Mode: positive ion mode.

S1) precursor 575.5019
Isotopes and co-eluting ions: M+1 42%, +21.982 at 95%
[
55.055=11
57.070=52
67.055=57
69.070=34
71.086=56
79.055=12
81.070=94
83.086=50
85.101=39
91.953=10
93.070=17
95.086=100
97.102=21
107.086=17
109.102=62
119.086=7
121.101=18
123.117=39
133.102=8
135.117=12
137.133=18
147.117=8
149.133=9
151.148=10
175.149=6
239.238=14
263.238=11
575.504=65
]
The ion is C37H67O4+. Likely class: Glycerolipids. (p = 1.00). Retention 20.0 min. Collision energy 27.5.
Peaks: 575.504 = C37H67O4+ precursor | 263.238 = C18H31O+ | 239.238 = C16H31O+ | 175.149 = C13H19+ | 151.148 = C11H19+ | 149.133 = C11H17+ | 147.117 = C11H15+ | 137.133 = C10H17+ | 135.117 = C10H15+ | 133.102 = C10H13+ | 123.117 = C9H15+ | 121.101 = C9H13+ | 119.086 = C9H11+ | 109.102 = C8H13+ | 107.086 = C8H11+ | 97.102 = C7H13+ | 95.086 = C7H11+ | 93.070 = C7H9+ | 85.101 = C6H13+ | 83.086 = C6H11+ | 81.070 = C6H9+ | 79.055 = C6H7+ | 71.086 = C5H11+ | 69.070 = C5H9+ | 67.055 = C5H7+ | 57.070 = C4H9+ | 55.055 = C4H7+

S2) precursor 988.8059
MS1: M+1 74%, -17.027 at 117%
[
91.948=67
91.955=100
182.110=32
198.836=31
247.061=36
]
Not annotated. Retention 20.0 min. Collision energy 27.5.

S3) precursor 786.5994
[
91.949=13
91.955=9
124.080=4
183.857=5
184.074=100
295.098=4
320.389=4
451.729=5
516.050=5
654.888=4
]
Lipid: PC 36:2 (C44H84NO8P, [M+H]+). Retention 20.1 min. Collision energy 27.5.
Peaks: 184.074 = C5H15NO4P+

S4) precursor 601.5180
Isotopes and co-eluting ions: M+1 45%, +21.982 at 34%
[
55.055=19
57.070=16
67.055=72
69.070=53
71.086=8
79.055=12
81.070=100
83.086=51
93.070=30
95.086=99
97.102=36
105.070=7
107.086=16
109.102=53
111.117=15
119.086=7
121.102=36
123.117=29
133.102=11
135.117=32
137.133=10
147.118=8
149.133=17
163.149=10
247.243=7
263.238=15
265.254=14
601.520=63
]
C39H69O4+; most likely C39H70O5 as [M+H-H2O]+. No structure assigned. Likely class: Glycerolipids. (p = 0.90). Retention 20.1 min. Collision energy 27.5.
Peaks: 601.520 = C39H69O4+ precursor | 265.254 = C18H33O+ | 263.238 = C18H31O+ | 247.243 = C18H31+ | 163.149 = C12H19+ | 149.133 = C11H17+ | 147.118 = C11H15+ | 137.133 = C10H17+ | 135.117 = C10H15+ | 133.102 = C10H13+ | 123.117 = C9H15+ | 121.102 = C9H13+ | 119.086 = C9H11+ | 111.117 = C8H15+ | 109.102 = C8H13+ | 107.086 = C8H11+ | 105.070 = C8H9+ | 97.102 = C7H13+ | 95.086 = C7H11+ | 93.070 = C7H9+ | 83.086 = C6H11+ | 81.070 = C6H9+ | 79.055 = C6H7+ | 71.086 = C5H11+ | 69.070 = C5H9+ | 67.055 = C5H7+ | 57.070 = C4H9+ | 55.055 = C4H7+

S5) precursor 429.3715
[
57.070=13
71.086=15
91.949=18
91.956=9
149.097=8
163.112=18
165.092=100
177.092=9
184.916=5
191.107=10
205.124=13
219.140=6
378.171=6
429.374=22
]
The ion is C29H49O2+. (p = 0.98). Retention 20.2 min. Collision energy 27.5.
Peaks: 429.374 = C29H49O2+ precursor | 219.140 = C14H19O2+ | 205.124 = C13H17O2+ | 191.107 = C12H15O2+ | 177.092 = C11H13O2+ | 165.092 = C10H13O2+ | 163.112 = C11H15O+ | 149.097 = C10H13O+ | 71.086 = C5H11+ | 57.070 = C4H9+
Structure candidates for C29H48O2 [M+H]+, most likely first: Cc1c(C)c2c(c(C)c1O)CCC(C)(C=CCC(C)CCCC(C)CCCC(C)C)O2, p=0.26 | something else, p=0.74

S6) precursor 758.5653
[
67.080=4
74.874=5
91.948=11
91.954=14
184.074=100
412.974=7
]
Fragments are those of a phosphatidylcholine. Mass fits PC 34:2, C42H80NO8P, as [M+H]+. Only the total of carbons and double bonds is known. Retention 20.2 min. Collision energy 27.5.
Peaks: 184.074 = C5H15NO4P+

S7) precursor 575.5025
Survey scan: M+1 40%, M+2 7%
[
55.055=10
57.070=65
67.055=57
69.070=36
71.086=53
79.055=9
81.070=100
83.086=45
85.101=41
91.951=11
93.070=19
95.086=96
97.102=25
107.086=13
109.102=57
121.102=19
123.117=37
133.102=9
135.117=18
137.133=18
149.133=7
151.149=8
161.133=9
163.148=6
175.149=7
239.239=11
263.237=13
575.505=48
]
The ion is C37H67O4+. Likely class: Glycerolipids. (p = 1.00). Retention 20.4 min. Collision energy 27.5.
Peaks: 575.505 = C37H67O4+ precursor | 263.237 = C18H31O+ | 239.239 = C16H31O+ | 175.149 = C13H19+ | 163.148 = C12H19+ | 161.133 = C12H17+ | 151.149 = C11H19+ | 149.133 = C11H17+ | 137.133 = C10H17+ | 135.117 = C10H15+ | 133.102 = C10H13+ | 123.117 = C9H15+ | 121.102 = C9H13+ | 109.102 = C8H13+ | 107.086 = C8H11+ | 97.102 = C7H13+ | 95.086 = C7H11+ | 93.070 = C7H9+ | 85.101 = C6H13+ | 83.086 = C6H11+ | 81.070 = C6H9+ | 79.055 = C6H7+ | 71.086 = C5H11+ | 69.070 = C5H9+ | 67.055 = C5H7+ | 57.070 = C4H9+ | 55.055 = C4H7+

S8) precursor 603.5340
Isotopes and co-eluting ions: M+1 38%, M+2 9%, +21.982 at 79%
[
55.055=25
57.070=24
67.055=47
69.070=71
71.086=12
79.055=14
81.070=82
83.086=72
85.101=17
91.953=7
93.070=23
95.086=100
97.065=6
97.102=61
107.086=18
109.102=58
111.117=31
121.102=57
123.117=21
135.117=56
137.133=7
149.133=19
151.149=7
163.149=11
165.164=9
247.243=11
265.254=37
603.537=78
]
C39H71O4+; most likely C39H72O5 as [M+H-H2O]+. No structure assigned. Likely class: Glycerolipids. (p = 0.95). Retention 20.6 min. Collision energy 27.5.
Peaks: 603.537 = C39H71O4+ precursor | 265.254 = C18H33O+ | 247.243 = C18H31+ | 165.164 = C12H21+ | 163.149 = C12H19+ | 151.149 = C11H19+ | 149.133 = C11H17+ | 137.133 = C10H17+ | 135.117 = C10H15+ | 123.117 = C9H15+ | 121.102 = C9H13+ | 111.117 = C8H15+ | 109.102 = C8H13+ | 107.086 = C8H11+ | 97.102 = C7H13+ | 97.065 = C6H9O+ | 95.086 = C7H11+ | 93.070 = C7H9+ | 85.101 = C6H13+ | 83.086 = C6H11+ | 81.070 = C6H9+ | 79.055 = C6H7+ | 71.086 = C5H11+ | 69.070 = C5H9+ | 67.055 = C5H7+ | 57.070 = C4H9+ | 55.055 = C4H7+

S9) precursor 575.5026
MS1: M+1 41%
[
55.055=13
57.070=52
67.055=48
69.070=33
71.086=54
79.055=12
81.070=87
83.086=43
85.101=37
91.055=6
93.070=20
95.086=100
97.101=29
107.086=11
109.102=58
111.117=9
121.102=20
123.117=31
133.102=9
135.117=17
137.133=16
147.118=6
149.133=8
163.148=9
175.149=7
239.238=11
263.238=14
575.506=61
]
The ion is C37H67O4+. Likely class: Glycerolipids. (p = 1.00). Retention 20.7 min. Collision energy 27.5.
Peaks: 575.506 = C37H67O4+ precursor | 263.238 = C18H31O+ | 239.238 = C16H31O+ | 175.149 = C13H19+ | 163.148 = C12H19+ | 149.133 = C11H17+ | 147.118 = C11H15+ | 137.133 = C10H17+ | 135.117 = C10H15+ | 133.102 = C10H13+ | 123.117 = C9H15+ | 121.102 = C9H13+ | 111.117 = C8H15+ | 109.102 = C8H13+ | 107.086 = C8H11+ | 97.101 = C7H13+ | 95.086 = C7H11+ | 93.070 = C7H9+ | 91.055 = C7H7+ | 85.101 = C6H13+ | 83.086 = C6H11+ | 81.070 = C6H9+ | 79.055 = C6H7+ | 71.086 = C5H11+ | 69.070 = C5H9+ | 67.055 = C5H7+ | 57.070 = C4H9+ | 55.055 = C4H7+

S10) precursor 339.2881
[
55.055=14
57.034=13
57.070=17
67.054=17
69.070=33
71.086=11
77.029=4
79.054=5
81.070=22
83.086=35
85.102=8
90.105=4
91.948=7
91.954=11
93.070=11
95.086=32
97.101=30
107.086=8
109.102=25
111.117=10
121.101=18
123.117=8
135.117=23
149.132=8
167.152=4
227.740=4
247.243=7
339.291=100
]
The ion is C21H39O3+. Likely class: Glycerolipids. (p = 1.00). Retention 21.0 min. Collision energy 27.5.
Peaks: 339.291 = C21H39O3+ precursor | 247.243 = C18H31+ (C3H8O3 lost) | 149.132 = C11H17+ (C10H22O3 lost) | 135.117 = C10H15+ | 123.117 = C9H15+ | 121.101 = C9H13+ | 111.117 = C8H15+ | 109.102 = C8H13+ | 107.086 = C8H11+ | 97.101 = C7H13+ | 95.086 = C7H11+ | 93.070 = C7H9+ | 85.102 = C6H13+ | 83.086 = C6H11+ | 81.070 = C6H9+ | 79.054 = C6H7+ | 71.086 = C5H11+ | 69.070 = C5H9+ | 67.054 = C5H7+ | 57.070 = C4H9+ | 57.034 = C3H5O+ | 55.055 = C4H7+

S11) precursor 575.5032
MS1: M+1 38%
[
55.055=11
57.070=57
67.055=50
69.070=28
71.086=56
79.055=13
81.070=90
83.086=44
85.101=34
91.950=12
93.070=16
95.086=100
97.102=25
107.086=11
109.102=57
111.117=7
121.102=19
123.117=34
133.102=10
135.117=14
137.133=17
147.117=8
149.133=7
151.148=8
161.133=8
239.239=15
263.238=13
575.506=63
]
The ion is C37H67O4+. Likely class: Glycerolipids. (p = 1.00). Retention 21.1 min. Collision energy 27.5.
Peaks: 575.506 = C37H67O4+ precursor | 263.238 = C18H31O+ | 239.239 = C16H31O+ | 161.133 = C12H17+ | 151.148 = C11H19+ | 149.133 = C11H17+ | 147.117 = C11H15+ | 137.133 = C10H17+ | 135.117 = C10H15+ | 133.102 = C10H13+ | 123.117 = C9H15+ | 121.102 = C9H13+ | 111.117 = C8H15+ | 109.102 = C8H13+ | 107.086 = C8H11+ | 97.102 = C7H13+ | 95.086 = C7H11+ | 93.070 = C7H9+ | 85.101 = C6H13+ | 83.086 = C6H11+ | 81.070 = C6H9+ | 79.055 = C6H7+ | 71.086 = C5H11+ | 69.070 = C5H9+ | 67.055 = C5H7+ | 57.070 = C4H9+ | 55.055 = C4H7+

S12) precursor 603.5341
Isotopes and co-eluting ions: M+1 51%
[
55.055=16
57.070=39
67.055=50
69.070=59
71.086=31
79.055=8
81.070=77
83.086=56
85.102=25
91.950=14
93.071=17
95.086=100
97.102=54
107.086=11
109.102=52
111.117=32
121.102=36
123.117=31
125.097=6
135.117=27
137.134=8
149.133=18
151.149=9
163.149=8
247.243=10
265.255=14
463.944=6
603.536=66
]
C39H71O4+; most likely C39H72O5 as [M+H-H2O]+. No structure assigned. Likely class: Glycerolipids. (p = 0.94). Retention 21.3 min. Collision energy 27.5.
Peaks: 603.536 = C39H71O4+ precursor | 265.255 = C18H33O+ | 247.243 = C18H31+ | 163.149 = C12H19+ | 151.149 = C11H19+ | 149.133 = C11H17+ | 137.134 = C10H17+ | 135.117 = C10H15+ | 125.097 = C8H13O+ | 123.117 = C9H15+ | 121.102 = C9H13+ | 111.117 = C8H15+ | 109.102 = C8H13+ | 107.086 = C8H11+ | 97.102 = C7H13+ | 95.086 = C7H11+ | 93.071 = C7H9+ | 85.102 = C6H13+ | 83.086 = C6H11+ | 81.070 = C6H9+ | 79.055 = C6H7+ | 71.086 = C5H11+ | 69.070 = C5H9+ | 67.055 = C5H7+ | 57.070 = C4H9+ | 55.055 = C4H7+

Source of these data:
Organism: Mus musculus
Mass spectrometer: Thermo Q Exactive Orbitrap
This injection: treatment: vehicle; material: blood plasma; medium: high-fat diet; diet: HFD
Data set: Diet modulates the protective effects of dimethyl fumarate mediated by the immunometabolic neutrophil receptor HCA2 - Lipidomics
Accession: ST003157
